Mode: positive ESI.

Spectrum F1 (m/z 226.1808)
{"mz": [100.1125, 122.0968, 136.1125, 138.1283, 150.1282, 166.1238, 166.1596, 180.1391, 192.1750, 193.1828, 194.1546, 208.1697, 209.1785, 226.1811], "intensity": [133, 77, 190, 38, 266, 38, 127, 96, 42, 47, 149, 44, 49, 999], "assignment": ["C6H14N+", "C8H12N+", "C9H14N+ loss of C4H10O2", "C9H16N+ loss of C4H8O2", "C10H16N+ loss of C3H8O2", "C10H16NO+ loss of C3H8O", "C11H20N+ loss of C2H4O2", "C11H18NO+ loss of C2H6O", "", "", "C12H20NO+ loss of CH4O", "C13H22NO+ loss of H2O", "", "C13H24NO2+ (precursor)"]}
Result: Likely formula C13H23NO2 ([M+H]+, ion C13H24NO2+). Retention time: 38 s.

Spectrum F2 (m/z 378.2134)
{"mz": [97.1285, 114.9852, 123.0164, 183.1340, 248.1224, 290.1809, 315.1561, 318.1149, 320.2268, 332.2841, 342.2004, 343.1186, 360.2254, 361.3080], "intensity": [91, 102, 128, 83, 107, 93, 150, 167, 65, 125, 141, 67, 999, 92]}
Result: No annotation. Retention time: 82 s.

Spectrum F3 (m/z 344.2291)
{"mz": [123.1178, 133.0864, 144.1025, 177.1129, 239.1498, 283.1760, 327.2028], "intensity": [54, 999, 259, 276, 63, 117, 360], "assignment": ["C9H15+", "C6H13O3+", "", "C8H17O4+", "C10H23O6+", "C12H27O7+ loss of C2H7NO", "C14H31O8+ loss of NH3"]}
Result: Ion formula C14H34NO8+; adduct and structure open. Class: Organooxygen compounds. Retention time: 150 s.

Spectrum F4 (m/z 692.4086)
{"mz": [99.0443, 111.0444, 125.0601, 129.0551, 131.0707, 133.0863, 137.0602, 155.0708, 173.0814, 175.0971, 177.1128, 199.0971, 243.1234, 287.1498], "intensity": [222, 177, 76, 68, 110, 999, 45, 267, 85, 57, 224, 63, 45, 49], "assignment": ["C5H7O2+", "C6H7O2+", "C7H9O2+", "C6H9O3+", "C6H11O3+", "C6H13O3+", "C8H9O2+", "C8H11O3+", "C8H13O4+", "C8H15O4+", "C8H17O4+", "C10H15O4+", "C12H19O5+", "C14H23O6+"]}
Result: Tentative composition C30H62NO16+. Retention time: 152 s.

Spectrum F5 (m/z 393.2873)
{"mz": [123.0810, 137.1333, 332.2589, 376.2607], "intensity": [54, 40, 72, 999], "assignment": ["C8H11O+", "C10H17+", "", "C21H34N3O3+ loss of NH3"]}
Result: Tentative composition C21H37N4O3+. Retention time: 224 s.

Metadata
Species: Homo sapiens
Acquired on: LTQ Orbitrap Velos
Study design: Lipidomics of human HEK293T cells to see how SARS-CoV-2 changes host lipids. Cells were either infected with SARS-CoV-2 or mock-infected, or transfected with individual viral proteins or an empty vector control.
Run details: time: 24 h; strain: HEK293T-ACE2; material: cells; treatment: mock infection
Project: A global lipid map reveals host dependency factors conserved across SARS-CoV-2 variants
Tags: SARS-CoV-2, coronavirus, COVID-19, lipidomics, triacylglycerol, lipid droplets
